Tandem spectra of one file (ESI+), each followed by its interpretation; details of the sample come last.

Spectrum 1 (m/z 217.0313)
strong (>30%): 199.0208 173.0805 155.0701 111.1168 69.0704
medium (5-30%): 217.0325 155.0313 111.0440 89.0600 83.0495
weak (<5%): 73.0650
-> Ion C6H10NaO7+, likely [M+Na]+ of C6H10O7; structure open. Retention time: 1.9 min.
Assigned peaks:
m/z 217.0325 C6H10NaO7+ precursor
m/z 199.0208 C6H8NaO6+ (H2O lost)
m/z 155.0313 C5H8NaO4+ (CH2O3 lost)
m/z 89.0600 C4H9O2+ (C2HNaO5 lost)
Possible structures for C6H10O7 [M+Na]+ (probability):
2,3,4,5-tetrahydroxy-6-oxohexanoic acid, O=CC(O)C(O)C(O)C(O)C(=O)O 0.27
Glucuronic acid, O=C(O)C1OC(O)C(O)C(O)C1O 0.09
2,3,4-trihydroxy-5-(hydroxymethyl)oxolane-2-carboxylic acid, O=C(O)C1(O)OC(CO)C(O)C1O 0.06
beta-fructuronic acid, O=C(O)C1OC(O)(CO)C(O)C1O 0.04
something else 0.54

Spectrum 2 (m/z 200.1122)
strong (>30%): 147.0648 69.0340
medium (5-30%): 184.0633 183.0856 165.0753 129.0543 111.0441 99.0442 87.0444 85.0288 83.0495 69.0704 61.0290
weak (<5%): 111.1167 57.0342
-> C6H14O6, [M+NH4]+: Mannitol or an isomer (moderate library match). OCC(O)C(O)C(O)C(O)CO. Compound class: Organic oxygen compounds > Organooxygen compounds. Retention time: 1.9 min.
Assigned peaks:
m/z 183.0856 C6H15O6+ (NH3 lost)
m/z 165.0753 C6H13O5+ (H2O + NH3 lost)
m/z 147.0648 C6H11O4+ (2 H2O + NH3 lost)
m/z 129.0543 C6H9O3+ (H9NO3 lost)
m/z 111.0441 C6H7O2+ (H11NO4 lost)
m/z 99.0442 C5H7O2+ (CH11NO4 lost)
m/z 87.0444 C4H7O2+ (C2H11NO4 lost)
m/z 85.0288 C4H5O2+ (C2H13NO4 lost)
m/z 83.0495 C5H7O+ (CH11NO5 lost)
m/z 69.0340 C4H5O+ (C2H13NO5 lost)
m/z 61.0290 C2H5O2+ (C4H13NO4 lost)
m/z 57.0342 C3H5O+ (C3H13NO5 lost)

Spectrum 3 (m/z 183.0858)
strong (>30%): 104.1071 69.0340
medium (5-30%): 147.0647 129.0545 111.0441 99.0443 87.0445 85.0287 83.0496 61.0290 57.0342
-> Formula C6H14O6, ion [M+H]+. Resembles Mannitol (OCC(O)C(O)C(O)C(O)CO) but not peak for peak; possibly an isomer. Compound class: Organic oxygen compounds / Organooxygen compounds. Retention time: 1.9 min.
Assigned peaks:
m/z 147.0647 C6H11O4+ (2 H2O lost)
m/z 129.0545 C6H9O3+ (3 H2O lost)
m/z 111.0441 C6H7O2+ (H8O4 lost)
m/z 99.0443 C5H7O2+ (CH8O4 lost)
m/z 87.0445 C4H7O2+ (C2H8O4 lost)
m/z 85.0287 C4H5O2+ (C2H10O4 lost)
m/z 83.0496 C5H7O+ (CH8O5 lost)
m/z 69.0340 C4H5O+ (C2H10O5 lost)
m/z 61.0290 C2H5O2+ (C4H10O4 lost)
m/z 57.0342 C3H5O+ (C3H10O5 lost)

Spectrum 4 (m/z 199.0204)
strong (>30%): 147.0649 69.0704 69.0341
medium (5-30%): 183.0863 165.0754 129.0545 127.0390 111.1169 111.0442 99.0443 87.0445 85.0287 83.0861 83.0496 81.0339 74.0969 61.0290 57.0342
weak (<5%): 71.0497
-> Composition C6H8NaO6+; not identified further. Another ion of the same compound would help confirm this. Retention time: 1.9 min.
Assigned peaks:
m/z 87.0445 C4H7O2+ (C2HNaO4 lost)
m/z 85.0287 C4H5O2+ (C2H3NaO4 lost)
m/z 81.0339 C5H5O+ (CH3NaO5 lost)
m/z 71.0497 C4H7O+ (C2HNaO5 lost)
m/z 69.0341 C4H5O+ (C2H3NaO5 lost)
m/z 61.0290 C2H5O2+ (C4H3NaO4 lost)
m/z 57.0342 C3H5O+ (C3H3NaO5 lost)

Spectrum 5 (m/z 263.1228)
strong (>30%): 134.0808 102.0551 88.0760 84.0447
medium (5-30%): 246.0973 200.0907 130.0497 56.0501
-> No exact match. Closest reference: Gamma-Glutamylalanine, CC(NC(=O)CCC(N)C(=O)O)C(=O)O ([M+H]+ 219.0975), shifted by +44.0262 (+C2H4O). That gives C10H18N2O6 ([M+H]+). The link is tentative. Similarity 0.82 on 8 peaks. Retention time: 2.0 min.
Assigned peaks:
m/z 246.0973 C10H16NO6+ (NH3 lost)
m/z 200.0907 C9H14NO4+ (CH5NO2 lost)
m/z 134.0808 C5H12NO3+ (C5H7NO3 lost)
m/z 130.0497 C5H8NO3+ (C5H11NO3 lost)
m/z 102.0551 C4H8NO2+ (C6H11NO4 lost)
m/z 88.0760 C4H10NO+ (C6H9NO5 lost)
m/z 84.0447 C4H6NO+ (C6H13NO5 lost)
m/z 56.0501 C3H6N+

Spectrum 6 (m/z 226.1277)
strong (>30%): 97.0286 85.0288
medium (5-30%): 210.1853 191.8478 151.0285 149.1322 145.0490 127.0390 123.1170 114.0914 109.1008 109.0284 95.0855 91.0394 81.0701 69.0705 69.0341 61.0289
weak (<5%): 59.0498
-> Composition C8H20NO6+; not identified further. Class: Organooxygen compounds. Retention time: 2.0 min.
Assigned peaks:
m/z 145.0490 C6H9O4+ (C2H11NO2 lost)
m/z 127.0390 C6H7O3+ (C2H13NO3 lost)
m/z 109.0284 C6H5O2+ (C2H15NO4 lost)
m/z 97.0286 C5H5O2+ (C3H15NO4 lost)
m/z 95.0855 C7H11+ (CH9NO6 lost)
m/z 91.0394 C3H7O3+ (C5H13NO3 lost)
m/z 85.0288 C4H5O2+ (C4H15NO4 lost)
m/z 81.0701 C6H9+ (C2H11NO6 lost)
m/z 69.0705 C5H9+ (C3H11NO6 lost)
m/z 69.0341 C4H5O+ (C4H15NO5 lost)
m/z 61.0289 C2H5O2+ (C6H15NO4 lost)
m/z 59.0498 C3H7O+ (C5H13NO5 lost)

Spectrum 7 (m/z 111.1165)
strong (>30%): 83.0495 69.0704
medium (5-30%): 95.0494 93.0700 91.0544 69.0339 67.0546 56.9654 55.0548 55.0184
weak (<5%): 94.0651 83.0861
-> Composition C8H15+; not identified further. Retention time: 2.0 min.
Assigned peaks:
m/z 83.0861 C6H11+ (C2H4 lost)
m/z 69.0704 C5H9+ (C3H6 lost)
m/z 67.0546 C5H7+ (C3H8 lost)
m/z 55.0548 C4H7+ (C4H8 lost)

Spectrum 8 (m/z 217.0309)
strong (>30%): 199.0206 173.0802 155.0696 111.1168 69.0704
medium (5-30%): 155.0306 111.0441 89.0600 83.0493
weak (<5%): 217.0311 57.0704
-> Ion C6H10NaO7+, likely [M+Na]+ of C6H10O7; structure open. Retention time: 2.1 min.
Assigned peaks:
m/z 199.0206 C6H8NaO6+ (H2O lost)
m/z 155.0306 C5H8NaO4+ (CH2O3 lost)
m/z 89.0600 C4H9O2+ (C2HNaO5 lost)
Possible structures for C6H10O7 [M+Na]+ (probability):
2,3,4,5-tetrahydroxy-6-oxohexanoic acid, O=CC(O)C(O)C(O)C(O)C(=O)O 0.27
Glucuronic acid, O=C(O)C1OC(O)C(O)C(O)C1O 0.09
2,3,4-trihydroxy-5-(hydroxymethyl)oxolane-2-carboxylic acid, O=C(O)C1(O)OC(CO)C(O)C1O 0.06
beta-fructuronic acid, O=C(O)C1OC(O)(CO)C(O)C1O 0.04
something else 0.54

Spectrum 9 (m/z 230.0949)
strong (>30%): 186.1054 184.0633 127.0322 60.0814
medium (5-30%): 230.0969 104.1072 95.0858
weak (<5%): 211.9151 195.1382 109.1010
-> Composition C9H16N3O2S+; not identified further. Class: Carboxylic acids and derivatives. Retention time: 2.1 min.
Assigned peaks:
m/z 230.0969 C9H16N3O2S+ precursor
m/z 186.1054 C8H16N3S+ (CO2 lost)
m/z 127.0322 C5H7N2S+ (C4H9NO2 lost)
m/z 109.1010 C8H13+ (CH3N3O2S lost)
m/z 104.1072 C5H14NO+ (C4H2N2OS lost)
m/z 95.0858 C7H11+ (C2H5N3O2S lost)
m/z 60.0814 C3H10N+ (C6H6N2O2S lost)

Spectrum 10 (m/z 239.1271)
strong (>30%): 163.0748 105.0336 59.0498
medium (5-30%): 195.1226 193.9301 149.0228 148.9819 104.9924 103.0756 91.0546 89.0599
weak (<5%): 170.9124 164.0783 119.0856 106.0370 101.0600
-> Ion C13H19O4+, likely [M+H]+ of C13H18O4; structure open. Retention time: 2.1 min.
Assigned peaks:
m/z 163.0748 C10H11O2+ (C3H8O2 lost)
m/z 119.0856 C9H11+ (C4H8O4 lost)
m/z 105.0336 C7H5O+ (C6H14O3 lost)
m/z 103.0756 C5H11O2+ (C8H8O2 lost)
m/z 101.0600 C5H9O2+ (C8H10O2 lost)
m/z 91.0546 C7H7+ (C6H12O4 lost)
m/z 89.0599 C4H9O2+ (C9H10O2 lost)
m/z 59.0498 C3H7O+ (C10H12O3 lost)
Possible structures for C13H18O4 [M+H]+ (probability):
2-[2-(2-methoxyethoxy)ethoxy]-1-phenylethanone, COCCOCCOCC(=O)c1ccccc1 0.14
1-(2-hydroxypropoxy)propan-2-yl benzoate, CC(O)COCC(C)OC(=O)c1ccccc1 0.09
something else 0.77

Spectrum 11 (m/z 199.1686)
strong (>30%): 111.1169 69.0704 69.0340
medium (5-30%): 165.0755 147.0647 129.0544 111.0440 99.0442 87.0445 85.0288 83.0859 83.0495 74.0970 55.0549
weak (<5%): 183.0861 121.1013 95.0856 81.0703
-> Composition C12H23O2+; not identified further. Retention time: 2.1 min.
Assigned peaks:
m/z 121.1013 C9H13+ (C3H10O2 lost)
m/z 111.1169 C8H15+ (C4H8O2 lost)
m/z 99.0442 C5H7O2+ (C7H16 lost)
m/z 95.0856 C7H11+ (C5H12O2 lost)
m/z 87.0445 C4H7O2+ (C8H16 lost)
m/z 85.0288 C4H5O2+ (C8H18 lost)
m/z 83.0859 C6H11+ (C6H12O2 lost)
m/z 83.0495 C5H7O+ (C7H16O lost)
m/z 81.0703 C6H9+ (C6H14O2 lost)
m/z 69.0704 C5H9+ (C7H14O2 lost)
m/z 69.0340 C4H5O+ (C8H18O lost)
m/z 55.0549 C4H7+ (C8H16O2 lost)

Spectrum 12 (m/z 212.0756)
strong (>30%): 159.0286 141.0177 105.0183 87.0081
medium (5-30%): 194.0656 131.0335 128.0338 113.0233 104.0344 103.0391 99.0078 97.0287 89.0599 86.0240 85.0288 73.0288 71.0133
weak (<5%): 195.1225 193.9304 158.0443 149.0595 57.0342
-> Composition C6H14NO7+; not identified further. Possibly formed in the source. Retention time: 2.1 min.
Assigned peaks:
m/z 194.0656 C6H12NO6+ (H2O lost)
m/z 159.0286 C6H7O5+ (2 H2O + NH3 lost)
m/z 158.0443 C6H8NO4+ (3 H2O lost)
m/z 141.0177 C6H5O4+ (H9NO3 lost)
m/z 131.0335 C5H7O4+ (CH7NO3 lost)
m/z 113.0233 C5H5O3+ (CH9NO4 lost)
m/z 105.0183 C3H5O4+ (C3H9NO3 lost)
m/z 103.0391 C4H7O3+ (C2H7NO4 lost)
m/z 99.0078 C4H3O3+ (C2H11NO4 lost)
m/z 97.0287 C5H5O2+ (CH9NO5 lost)
m/z 89.0599 C4H9O2+ (C2H5NO5 lost)
m/z 87.0081 C3H3O3+ (C3H11NO4 lost)
m/z 85.0288 C4H5O2+ (C2H9NO5 lost)
m/z 73.0288 C3H5O2+ (C3H9NO5 lost)
m/z 71.0133 C3H3O2+ (C3H11NO5 lost)
m/z 57.0342 C3H5O+ (C3H9NO6 lost)

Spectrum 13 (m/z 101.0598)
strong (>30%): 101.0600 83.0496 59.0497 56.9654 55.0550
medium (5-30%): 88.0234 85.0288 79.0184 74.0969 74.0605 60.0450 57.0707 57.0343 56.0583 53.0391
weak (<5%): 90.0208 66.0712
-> Composition C5H9O2+; not identified further. Possibly formed in the source. Retention time: 2.2 min.
Assigned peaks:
m/z 101.0600 C5H9O2+ precursor
m/z 85.0288 C4H5O2+ (CH4 lost)
m/z 83.0496 C5H7O+ (H2O lost)
m/z 59.0497 C3H7O+ (C2H2O lost)
m/z 57.0707 C4H9+ (CO2 lost)
m/z 57.0343 C3H5O+ (C2H4O lost)
m/z 55.0550 C4H7+ (CH2O2 lost)
m/z 53.0391 C4H5+ (CH4O2 lost)

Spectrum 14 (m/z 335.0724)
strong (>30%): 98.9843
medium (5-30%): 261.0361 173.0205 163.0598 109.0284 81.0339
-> Ion C9H20O11P+, likely [M+H]+ of C9H19O11P; structure open. Class: Glycerophospholipids. Retention time: 2.3 min.
Assigned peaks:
m/z 261.0361 C6H14O9P+ (C3H6O2 lost)
m/z 173.0205 C3H10O6P+ (C6H10O5 lost)
m/z 163.0598 C6H11O5+ (C3H9O6P lost)
m/z 109.0284 C6H5O2+
m/z 98.9843 H4O4P+
m/z 81.0339 C5H5O+
Possible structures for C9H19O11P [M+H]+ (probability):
Glycerylphosphoinositol, O=P(O)(OCC(O)CO)OC1C(O)C(O)C(O)C(O)C1O 0.39
O=P(O)(OCC(O)CO)OC1OC(CO)C(O)C(O)C1O 0.04
O=P(O)(OC(CO)CO)OC1C(O)C(O)C(O)C(O)C1O (in silico) 0.03
something else 0.54

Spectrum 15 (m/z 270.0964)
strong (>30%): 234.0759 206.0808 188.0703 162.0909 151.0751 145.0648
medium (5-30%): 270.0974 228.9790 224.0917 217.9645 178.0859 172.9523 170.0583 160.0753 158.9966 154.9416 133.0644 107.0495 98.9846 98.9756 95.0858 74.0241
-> Ion C12H16NO6+, likely [M+H]+ of C12H15NO6; structure open. Retention time: 2.3 min.
Assigned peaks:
m/z 270.0974 C12H16NO6+ precursor
m/z 234.0759 C12H12NO4+ (2 H2O lost)
m/z 224.0917 C11H14NO4+ (CH2O2 lost)
m/z 206.0808 C11H12NO3+ (CH2O2 + H2O lost)
m/z 188.0703 C11H10NO2+ (CH6O4 lost)
m/z 178.0859 C10H12NO2+ (C2H4O4 lost)
m/z 162.0909 C10H12NO+ (C2H4O5 lost)
m/z 160.0753 C10H10NO+ (C2H6O5 lost)
m/z 151.0751 C9H11O2+ (C3H5NO4 lost)
m/z 145.0648 C10H9O+ (C2H7NO5 lost)
m/z 133.0644 C9H9O+ (C3H7NO5 lost)
m/z 107.0495 C7H7O+ (C5H9NO5 lost)
m/z 95.0858 C7H11+ (C5H5NO6 lost)
m/z 74.0241 C2H4NO2+ (C10H12O4 lost)
Possible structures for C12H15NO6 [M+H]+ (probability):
NC(CC(O)(Cc1ccc(O)cc1)C(=O)O)C(=O)O 0.19
something else 0.81

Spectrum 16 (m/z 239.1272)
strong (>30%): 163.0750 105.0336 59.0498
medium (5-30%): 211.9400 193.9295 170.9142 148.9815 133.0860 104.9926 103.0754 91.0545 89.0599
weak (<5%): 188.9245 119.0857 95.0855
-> Ion C13H19O4+, likely [M+H]+ of C13H18O4; structure open. Retention time: 2.3 min.
Assigned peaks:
m/z 163.0750 C10H11O2+ (C3H8O2 lost)
m/z 133.0860 C6H13O3+ (C7H6O lost)
m/z 119.0857 C9H11+ (C4H8O4 lost)
m/z 105.0336 C7H5O+ (C6H14O3 lost)
m/z 103.0754 C5H11O2+ (C8H8O2 lost)
m/z 95.0855 C7H11+ (C6H8O4 lost)
m/z 91.0545 C7H7+ (C6H12O4 lost)
m/z 89.0599 C4H9O2+ (C9H10O2 lost)
m/z 59.0498 C3H7O+ (C10H12O3 lost)
Possible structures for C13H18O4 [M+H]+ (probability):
2-[2-(2-methoxyethoxy)ethoxy]-1-phenylethanone, COCCOCCOCC(=O)c1ccccc1 0.14
1-(2-hydroxypropoxy)propan-2-yl benzoate, CC(O)COCC(C)OC(=O)c1ccccc1 0.09
something else 0.77

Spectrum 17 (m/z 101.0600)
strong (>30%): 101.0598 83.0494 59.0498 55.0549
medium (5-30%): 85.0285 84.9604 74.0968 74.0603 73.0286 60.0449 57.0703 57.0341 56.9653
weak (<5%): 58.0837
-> Composition C5H9O2+; not identified further. Possibly formed in the source. Retention time: 2.4 min.
Assigned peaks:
m/z 101.0598 C5H9O2+ precursor
m/z 85.0285 C4H5O2+ (CH4 lost)
m/z 83.0494 C5H7O+ (H2O lost)
m/z 73.0286 C3H5O2+ (C2H4 lost)
m/z 59.0498 C3H7O+ (C2H2O lost)
m/z 57.0703 C4H9+ (CO2 lost)
m/z 57.0341 C3H5O+ (C2H4O lost)
m/z 55.0549 C4H7+ (CH2O2 lost)

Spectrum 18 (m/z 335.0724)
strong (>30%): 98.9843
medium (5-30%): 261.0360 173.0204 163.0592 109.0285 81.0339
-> Ion C9H20O11P+, likely [M+H]+ of C9H19O11P; structure open. Class: Glycerophospholipids. Retention time: 2.4 min.
Assigned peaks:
m/z 261.0360 C6H14O9P+ (C3H6O2 lost)
m/z 173.0204 C3H10O6P+ (C6H10O5 lost)
m/z 163.0592 C6H11O5+ (C3H9O6P lost)
m/z 109.0285 C6H5O2+
m/z 98.9843 H4O4P+
m/z 81.0339 C5H5O+
Possible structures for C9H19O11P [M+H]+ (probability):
Glycerylphosphoinositol, O=P(O)(OCC(O)CO)OC1C(O)C(O)C(O)C(O)C1O 0.39
O=P(O)(OCC(O)CO)OC1OC(CO)C(O)C(O)C1O 0.04
O=P(O)(OC(CO)CO)OC1C(O)C(O)C(O)C(O)C1O (in silico) 0.03
something else 0.54

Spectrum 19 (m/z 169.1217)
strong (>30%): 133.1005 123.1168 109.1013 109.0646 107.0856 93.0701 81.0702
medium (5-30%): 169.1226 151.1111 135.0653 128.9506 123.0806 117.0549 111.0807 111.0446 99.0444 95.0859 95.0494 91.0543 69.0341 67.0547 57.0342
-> Ion C10H17O2+, likely [M+H]+ of C10H16O2; structure open. Retention time: 2.5 min.
Assigned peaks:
m/z 169.1226 C10H17O2+ precursor
m/z 151.1111 C10H15O+ (H2O lost)
m/z 133.1005 C10H13+ (2 H2O lost)
m/z 123.1168 C9H15+ (CH2O2 lost)
m/z 123.0806 C8H11O+ (C2H6O lost)
m/z 111.0807 C7H11O+ (C3H6O lost)
m/z 111.0446 C6H7O2+ (C4H10 lost)
m/z 109.1013 C8H13+ (C2H4O2 lost)
m/z 109.0646 C7H9O+ (C3H8O lost)
m/z 107.0856 C8H11+ (C2H6O2 lost)
m/z 99.0444 C5H7O2+ (C5H10 lost)
m/z 95.0859 C7H11+ (C3H6O2 lost)
m/z 95.0494 C6H7O+ (C4H10O lost)
m/z 93.0701 C7H9+ (C3H8O2 lost)
m/z 91.0543 C7H7+ (C3H10O2 lost)
m/z 81.0702 C6H9+ (C4H8O2 lost)
m/z 69.0341 C4H5O+ (C6H12O lost)
m/z 67.0547 C5H7+ (C5H10O2 lost)
m/z 57.0342 C3H5O+ (C7H12O lost)

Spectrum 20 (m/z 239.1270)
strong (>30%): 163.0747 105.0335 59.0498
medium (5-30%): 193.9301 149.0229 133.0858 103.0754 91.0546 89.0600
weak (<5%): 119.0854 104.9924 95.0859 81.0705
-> Ion C13H19O4+, likely [M+H]+ of C13H18O4; structure open. Retention time: 2.5 min.
Assigned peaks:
m/z 163.0747 C10H11O2+ (C3H8O2 lost)
m/z 133.0858 C6H13O3+ (C7H6O lost)
m/z 119.0854 C9H11+ (C4H8O4 lost)
m/z 105.0335 C7H5O+ (C6H14O3 lost)
m/z 103.0754 C5H11O2+ (C8H8O2 lost)
m/z 95.0859 C7H11+ (C6H8O4 lost)
m/z 91.0546 C7H7+ (C6H12O4 lost)
m/z 89.0600 C4H9O2+ (C9H10O2 lost)
m/z 81.0705 C6H9+ (C7H10O4 lost)
m/z 59.0498 C3H7O+ (C10H12O3 lost)
Possible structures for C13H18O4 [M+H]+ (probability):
2-[2-(2-methoxyethoxy)ethoxy]-1-phenylethanone, COCCOCCOCC(=O)c1ccccc1 0.14
1-(2-hydroxypropoxy)propan-2-yl benzoate, CC(O)COCC(C)OC(=O)c1ccccc1 0.09
something else 0.77

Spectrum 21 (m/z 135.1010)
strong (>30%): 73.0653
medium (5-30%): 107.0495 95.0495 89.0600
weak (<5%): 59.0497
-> Composition C6H15O3+; not identified further. Class: Organooxygen compounds. Retention time: 2.6 min.
Assigned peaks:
m/z 89.0600 C4H9O2+ (C2H6O lost)
m/z 73.0653 C4H9O+ (C2H6O2 lost)
m/z 59.0497 C3H7O+ (C3H8O2 lost)

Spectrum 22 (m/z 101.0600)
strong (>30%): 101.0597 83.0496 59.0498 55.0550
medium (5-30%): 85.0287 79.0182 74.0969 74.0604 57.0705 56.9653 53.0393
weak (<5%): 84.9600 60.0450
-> Composition C5H9O2+; not identified further. Retention time: 2.6 min.
Assigned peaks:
m/z 101.0597 C5H9O2+ precursor
m/z 85.0287 C4H5O2+ (CH4 lost)
m/z 83.0496 C5H7O+ (H2O lost)
m/z 59.0498 C3H7O+ (C2H2O lost)
m/z 57.0705 C4H9+ (CO2 lost)
m/z 55.0550 C4H7+ (CH2O2 lost)
m/z 53.0393 C4H5+ (CH4O2 lost)

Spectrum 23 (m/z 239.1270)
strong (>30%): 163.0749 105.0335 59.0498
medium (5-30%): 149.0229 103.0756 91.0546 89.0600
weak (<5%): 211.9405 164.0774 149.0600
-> Ion C13H19O4+, likely [M+H]+ of C13H18O4; structure open. Retention time: 2.7 min.
Assigned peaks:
m/z 163.0749 C10H11O2+ (C3H8O2 lost)
m/z 149.0600 C9H9O2+ (C4H10O2 lost)
m/z 105.0335 C7H5O+ (C6H14O3 lost)
m/z 103.0756 C5H11O2+ (C8H8O2 lost)
m/z 91.0546 C7H7+ (C6H12O4 lost)
m/z 89.0600 C4H9O2+ (C9H10O2 lost)
m/z 59.0498 C3H7O+ (C10H12O3 lost)
Possible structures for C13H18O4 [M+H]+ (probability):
2-[2-(2-methoxyethoxy)ethoxy]-1-phenylethanone, COCCOCCOCC(=O)c1ccccc1 0.14
1-(2-hydroxypropoxy)propan-2-yl benzoate, CC(O)COCC(C)OC(=O)c1ccccc1 0.09
something else 0.77

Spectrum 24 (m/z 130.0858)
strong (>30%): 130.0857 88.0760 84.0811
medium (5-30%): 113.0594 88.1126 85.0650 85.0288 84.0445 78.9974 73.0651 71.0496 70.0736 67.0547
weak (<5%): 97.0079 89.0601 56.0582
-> Ion C6H12NO2+, likely [M+H]+ of C6H11NO2; structure open. Retention time: 2.7 min.
Assigned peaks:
m/z 130.0857 C6H12NO2+ precursor
m/z 113.0594 C6H9O2+ (NH3 lost)
m/z 89.0601 C4H9O2+ (C2H3N lost)
m/z 88.0760 C4H10NO+ (C2H2O lost)
m/z 85.0650 C5H9O+ (CH3NO lost)
m/z 85.0288 C4H5O2+ (C2H7N lost)
m/z 84.0811 C5H10N+ (CH2O2 lost)
m/z 84.0445 C4H6NO+ (C2H6O lost)
m/z 73.0651 C4H9O+ (C2H3NO lost)
m/z 71.0496 C4H7O+ (C2H5NO lost)
m/z 67.0547 C5H7+ (CH5NO2 lost)
Possible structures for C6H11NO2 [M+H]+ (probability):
2-iminohexanoic acid, CCCCC(=N)C(=O)O 0.06
vigabatrin, C=CC(N)CCC(=O)O 0.06
2-imino-3-methylpentanoic acid, CCC(C)C(=N)C(=O)O 0.05
something else 0.83

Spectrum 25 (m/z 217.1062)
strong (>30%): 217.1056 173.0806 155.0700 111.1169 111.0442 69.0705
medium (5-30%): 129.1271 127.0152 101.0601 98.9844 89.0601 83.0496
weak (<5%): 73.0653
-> Ion C10H17O5+, likely [M+H]+ of C10H16O5; structure open. Retention time: 2.7 min.
Assigned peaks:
m/z 217.1056 C10H17O5+ precursor
m/z 173.0806 C8H13O4+ (C2H4O lost)
m/z 155.0700 C8H11O3+ (C2H6O2 lost)
m/z 129.1271 C8H17O+ (C2O4 lost)
m/z 111.1169 C8H15+ (C2H2O5 lost)
m/z 111.0442 C6H7O2+ (C4H10O3 lost)
m/z 101.0601 C5H9O2+ (C5H8O3 lost)
m/z 89.0601 C4H9O2+ (C6H8O3 lost)
m/z 83.0496 C5H7O+ (C5H10O4 lost)
m/z 73.0653 C4H9O+ (C6H8O4 lost)
m/z 69.0705 C5H9+ (C5H8O5 lost)
Possible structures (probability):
Lactone G (AA-DEG), O=C1CCCCC(=O)OCCOCCO1 as [M+H]+ 0.30
bis(2-hydroxyethyl) hexanedioate, O=C(CCCCC(=O)OCCO)OCCO as [M+H-H2O]+ 0.10
6-[2-(2-hydroxyethoxy)ethoxy]-6-oxohexanoic acid, O=C(O)CCCCC(=O)OCCOCCO as [M+H-H2O]+ 0.03
something else 0.57

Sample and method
Organisms in the study include: Bacteria, Fungi
Instrument: Q Exactive Plus
Setting: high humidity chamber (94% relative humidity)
Material: building material coupon swab
Title: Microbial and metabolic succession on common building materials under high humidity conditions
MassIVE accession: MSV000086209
